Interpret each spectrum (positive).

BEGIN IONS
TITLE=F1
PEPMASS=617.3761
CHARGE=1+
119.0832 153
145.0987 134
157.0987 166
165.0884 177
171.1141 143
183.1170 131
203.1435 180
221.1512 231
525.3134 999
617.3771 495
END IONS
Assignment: Unassigned. RT 633 s.

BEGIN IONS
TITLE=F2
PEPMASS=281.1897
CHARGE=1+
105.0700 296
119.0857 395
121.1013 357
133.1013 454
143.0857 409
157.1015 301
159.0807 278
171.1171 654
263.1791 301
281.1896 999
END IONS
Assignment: The ion is C20H25O+. Estimated probability 1.00. RT 645 s.
Annotated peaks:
- 281.1896 C20H25O+ (precursor)
- 263.1791 C20H23+ (H2O lost)
- 171.1171 C13H15+ (C7H10O lost)
- 159.0807 C11H11O+ (C9H14 lost)
- 157.1015 C12H13+ (C8H12O lost)
- 143.0857 C11H11+ (C9H14O lost)
- 133.1013 C10H13+ (C10H12O lost)
- 121.1013 C9H13+ (C11H12O lost)
- 119.0857 C9H11+ (C11H14O lost)
- 105.0700 C8H9+ (C12H16O lost)

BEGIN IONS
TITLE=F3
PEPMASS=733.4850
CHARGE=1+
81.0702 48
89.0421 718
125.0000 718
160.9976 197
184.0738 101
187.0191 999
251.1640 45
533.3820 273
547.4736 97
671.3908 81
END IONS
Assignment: No confident match or formula. RT 653 s.

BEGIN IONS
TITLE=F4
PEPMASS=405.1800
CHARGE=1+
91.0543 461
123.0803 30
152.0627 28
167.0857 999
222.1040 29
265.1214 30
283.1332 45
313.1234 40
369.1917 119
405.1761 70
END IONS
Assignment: Not annotated. RT 655 s.

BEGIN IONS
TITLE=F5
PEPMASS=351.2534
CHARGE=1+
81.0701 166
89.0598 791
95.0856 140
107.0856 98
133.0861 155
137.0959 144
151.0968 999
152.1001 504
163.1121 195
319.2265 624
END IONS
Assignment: Likely formula C21H34O4 ([M+H]+, ion C21H35O4+). Estimated probability 0.93. RT 663 s.
Annotated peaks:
- 319.2265 C20H31O3+ (CH4O lost)
- 163.1121 C11H15O+ (C10H20O3 lost)
- 151.0968 C6H15O4+
- 137.0959 C9H13O+
- 107.0856 C8H11+
- 95.0856 C7H11+
- 81.0701 C6H9+

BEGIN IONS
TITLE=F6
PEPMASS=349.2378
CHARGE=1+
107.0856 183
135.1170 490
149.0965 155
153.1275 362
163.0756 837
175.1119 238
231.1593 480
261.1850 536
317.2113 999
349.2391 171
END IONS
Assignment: Likely formula C21H32O4 ([M+H]+, ion C21H33O4+). Estimated probability 0.89. RT 670 s.
Annotated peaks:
- 349.2391 C21H33O4+ (precursor)
- 317.2113 C20H29O3+ (CH4O lost)
- 261.1850 C17H25O2+ (C4H8O2 lost)
- 231.1593 C12H23O4+ (C9H10 lost)
- 175.1119 C12H15O+ (C9H18O3 lost)
- 163.0756 C10H11O2+ (C11H22O2 lost)
- 153.1275 C10H17O+ (C11H16O3 lost)
- 149.0965 C10H13O+
- 135.1170 C10H15+
- 107.0856 C8H11+

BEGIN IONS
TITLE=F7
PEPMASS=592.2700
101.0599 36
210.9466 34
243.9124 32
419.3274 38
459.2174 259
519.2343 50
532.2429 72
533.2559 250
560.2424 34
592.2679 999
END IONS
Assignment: Unassigned. RT 678 s.

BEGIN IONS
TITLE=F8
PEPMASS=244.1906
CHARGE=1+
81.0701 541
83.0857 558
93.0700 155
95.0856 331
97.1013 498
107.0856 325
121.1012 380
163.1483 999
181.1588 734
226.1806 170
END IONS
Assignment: The ion is C13H26NO3+. Estimated probability 1.00. RT 682 s.
Annotated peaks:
- 226.1806 C13H24NO2+ (H2O lost)
- 181.1588 C12H21O+ (CH5NO2 lost)
- 163.1483 C12H19+ (CH7NO3 lost)
- 121.1012 C9H13+ (C4H13NO3 lost)
- 107.0856 C8H11+ (C5H15NO3 lost)
- 97.1013 C7H13+ (C6H13NO3 lost)
- 95.0856 C7H11+ (C6H15NO3 lost)
- 93.0700 C7H9+ (C6H17NO3 lost)
- 83.0857 C6H11+ (C7H15NO3 lost)
- 81.0701 C6H9+ (C7H17NO3 lost)

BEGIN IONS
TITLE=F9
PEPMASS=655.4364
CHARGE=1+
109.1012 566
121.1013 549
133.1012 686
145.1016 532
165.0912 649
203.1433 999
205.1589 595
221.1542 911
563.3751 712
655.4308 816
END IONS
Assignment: Not annotated. RT 687 s.

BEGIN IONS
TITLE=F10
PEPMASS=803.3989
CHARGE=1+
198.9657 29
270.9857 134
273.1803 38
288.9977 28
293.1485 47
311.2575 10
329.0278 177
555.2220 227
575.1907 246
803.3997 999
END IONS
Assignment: No annotation. RT 691 s.

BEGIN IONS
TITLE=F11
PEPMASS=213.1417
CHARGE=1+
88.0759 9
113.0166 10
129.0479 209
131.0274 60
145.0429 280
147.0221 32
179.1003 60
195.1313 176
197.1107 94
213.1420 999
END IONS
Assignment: Not annotated. RT 695 s.

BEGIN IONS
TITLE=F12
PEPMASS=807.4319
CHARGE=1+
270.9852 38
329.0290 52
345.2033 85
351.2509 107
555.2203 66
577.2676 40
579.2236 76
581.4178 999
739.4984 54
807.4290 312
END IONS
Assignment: No confident match or formula. RT 700 s.

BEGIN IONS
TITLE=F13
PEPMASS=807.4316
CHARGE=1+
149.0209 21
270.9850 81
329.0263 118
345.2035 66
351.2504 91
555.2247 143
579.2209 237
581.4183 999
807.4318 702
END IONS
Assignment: Unknown. RT 705 s.

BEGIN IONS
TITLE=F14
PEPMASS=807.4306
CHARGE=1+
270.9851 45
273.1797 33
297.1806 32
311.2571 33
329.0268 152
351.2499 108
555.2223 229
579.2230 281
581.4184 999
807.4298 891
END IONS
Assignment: No annotation. RT 708 s.

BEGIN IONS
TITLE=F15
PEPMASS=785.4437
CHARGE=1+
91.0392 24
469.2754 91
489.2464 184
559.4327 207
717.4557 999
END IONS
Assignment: Unknown. RT 711 s.

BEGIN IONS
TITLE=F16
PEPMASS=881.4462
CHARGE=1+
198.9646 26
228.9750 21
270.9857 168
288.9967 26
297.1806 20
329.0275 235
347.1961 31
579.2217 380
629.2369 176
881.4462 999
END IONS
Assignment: No annotation. RT 725 s.

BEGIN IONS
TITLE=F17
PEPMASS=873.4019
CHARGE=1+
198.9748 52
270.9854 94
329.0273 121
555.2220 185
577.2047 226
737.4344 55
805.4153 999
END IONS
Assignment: Unassigned. RT 733 s.

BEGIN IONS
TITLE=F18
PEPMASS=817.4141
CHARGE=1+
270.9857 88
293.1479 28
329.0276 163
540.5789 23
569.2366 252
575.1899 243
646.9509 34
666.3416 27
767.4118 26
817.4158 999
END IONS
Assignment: Unassigned. RT 734 s.

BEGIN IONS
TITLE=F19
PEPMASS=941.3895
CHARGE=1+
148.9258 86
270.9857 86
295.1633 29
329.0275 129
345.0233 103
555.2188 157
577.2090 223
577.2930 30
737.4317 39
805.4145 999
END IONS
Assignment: Not annotated. RT 738 s.

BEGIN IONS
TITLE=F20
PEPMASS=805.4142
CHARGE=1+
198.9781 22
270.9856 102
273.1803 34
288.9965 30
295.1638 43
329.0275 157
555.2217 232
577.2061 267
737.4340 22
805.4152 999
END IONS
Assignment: Not annotated. RT 741 s.

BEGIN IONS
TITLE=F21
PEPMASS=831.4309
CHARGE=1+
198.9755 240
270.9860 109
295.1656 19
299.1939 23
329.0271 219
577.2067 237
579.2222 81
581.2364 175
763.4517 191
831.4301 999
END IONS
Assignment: Not annotated. RT 744 s.

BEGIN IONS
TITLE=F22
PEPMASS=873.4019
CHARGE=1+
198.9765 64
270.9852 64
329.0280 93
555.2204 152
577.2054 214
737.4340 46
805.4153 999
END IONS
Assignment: Unknown. RT 744 s.

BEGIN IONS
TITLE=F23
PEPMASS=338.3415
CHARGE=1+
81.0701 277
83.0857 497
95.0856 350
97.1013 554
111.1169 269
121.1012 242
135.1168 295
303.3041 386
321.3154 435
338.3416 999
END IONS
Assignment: Likely formula C22H43NO ([M+H]+, ion C22H44NO+). Estimated probability 0.96. RT 745 s.
Annotated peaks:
- 338.3416 C22H44NO+ (precursor)
- 321.3154 C22H41O+ (NH3 lost)
- 303.3041 C22H39+ (H2O + NH3 lost)
- 135.1168 C10H15+
- 121.1012 C9H13+
- 111.1169 C8H15+
- 97.1013 C7H13+
- 95.0856 C7H11+
- 83.0857 C6H11+
- 81.0701 C6H9+

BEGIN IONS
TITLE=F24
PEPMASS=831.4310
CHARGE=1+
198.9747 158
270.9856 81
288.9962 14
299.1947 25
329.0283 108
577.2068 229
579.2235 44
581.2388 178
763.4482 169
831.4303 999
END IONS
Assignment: No annotation. RT 750 s.

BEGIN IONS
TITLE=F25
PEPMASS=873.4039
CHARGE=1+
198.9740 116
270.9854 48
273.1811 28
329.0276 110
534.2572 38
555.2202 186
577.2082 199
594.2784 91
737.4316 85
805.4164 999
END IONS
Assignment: Not annotated. RT 750 s.

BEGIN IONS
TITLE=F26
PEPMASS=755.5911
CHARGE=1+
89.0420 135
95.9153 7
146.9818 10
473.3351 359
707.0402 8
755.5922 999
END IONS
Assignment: Not annotated. RT 752 s.

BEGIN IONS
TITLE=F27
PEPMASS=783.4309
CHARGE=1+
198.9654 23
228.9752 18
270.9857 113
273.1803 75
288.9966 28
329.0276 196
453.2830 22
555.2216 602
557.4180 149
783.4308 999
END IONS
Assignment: Not annotated. RT 758 s.

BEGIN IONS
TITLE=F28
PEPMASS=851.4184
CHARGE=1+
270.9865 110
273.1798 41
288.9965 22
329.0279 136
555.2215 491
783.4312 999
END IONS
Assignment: Not annotated. RT 758 s.

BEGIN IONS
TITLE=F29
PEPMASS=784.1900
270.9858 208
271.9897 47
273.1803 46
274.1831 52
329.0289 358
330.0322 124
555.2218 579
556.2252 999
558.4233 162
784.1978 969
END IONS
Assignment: Unknown. RT 761 s.

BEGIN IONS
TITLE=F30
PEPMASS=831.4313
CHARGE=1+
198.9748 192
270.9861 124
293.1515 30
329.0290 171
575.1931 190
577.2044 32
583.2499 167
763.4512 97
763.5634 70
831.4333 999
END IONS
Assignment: Unassigned. RT 763 s.

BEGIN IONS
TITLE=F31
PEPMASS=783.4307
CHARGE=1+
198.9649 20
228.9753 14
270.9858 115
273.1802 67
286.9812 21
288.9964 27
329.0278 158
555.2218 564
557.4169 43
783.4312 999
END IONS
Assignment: Unassigned. RT 763 s.

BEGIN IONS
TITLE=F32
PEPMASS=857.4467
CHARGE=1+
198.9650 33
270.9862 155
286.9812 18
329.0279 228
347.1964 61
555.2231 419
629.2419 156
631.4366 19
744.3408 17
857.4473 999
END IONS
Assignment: No confident match or formula. RT 767 s.

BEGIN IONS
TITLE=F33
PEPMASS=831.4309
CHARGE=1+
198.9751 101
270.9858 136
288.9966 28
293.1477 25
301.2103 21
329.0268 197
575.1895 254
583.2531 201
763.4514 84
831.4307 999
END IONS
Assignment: Not annotated. RT 768 s.

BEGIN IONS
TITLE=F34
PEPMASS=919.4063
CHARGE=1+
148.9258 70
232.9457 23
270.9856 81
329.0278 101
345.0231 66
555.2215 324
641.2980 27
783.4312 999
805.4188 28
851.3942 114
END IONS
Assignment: Not annotated. RT 769 s.

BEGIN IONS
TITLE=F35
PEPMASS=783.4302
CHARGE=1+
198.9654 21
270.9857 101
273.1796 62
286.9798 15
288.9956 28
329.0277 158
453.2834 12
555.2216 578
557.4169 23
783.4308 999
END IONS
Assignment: No annotation. RT 770 s.

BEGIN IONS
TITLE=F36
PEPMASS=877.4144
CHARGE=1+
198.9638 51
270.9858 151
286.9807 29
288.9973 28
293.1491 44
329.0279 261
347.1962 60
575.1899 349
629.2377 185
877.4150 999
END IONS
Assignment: Unknown. RT 774 s.

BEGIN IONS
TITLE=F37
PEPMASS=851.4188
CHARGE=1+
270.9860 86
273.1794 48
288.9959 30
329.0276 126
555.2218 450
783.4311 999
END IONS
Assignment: Unknown. RT 775 s.

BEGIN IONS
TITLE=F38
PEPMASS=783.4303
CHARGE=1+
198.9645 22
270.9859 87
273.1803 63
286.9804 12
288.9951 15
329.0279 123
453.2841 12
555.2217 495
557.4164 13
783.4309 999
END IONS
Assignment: No confident match or formula. RT 775 s.

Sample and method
Source: Pseudo-nitzschia galaxiae
MS platform: Q-Exactive
Study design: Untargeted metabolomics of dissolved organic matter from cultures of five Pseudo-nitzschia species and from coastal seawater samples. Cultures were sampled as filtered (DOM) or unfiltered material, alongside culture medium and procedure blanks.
Preparation in this study: Solid phase extraction (PPL) of water, eluted with methanol; reverse phase C18 LC-MS, Q Exactive, positive electrospray.
Sample: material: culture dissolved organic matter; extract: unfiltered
Dataset: Pseudonitzschia Metabolomes
Keywords: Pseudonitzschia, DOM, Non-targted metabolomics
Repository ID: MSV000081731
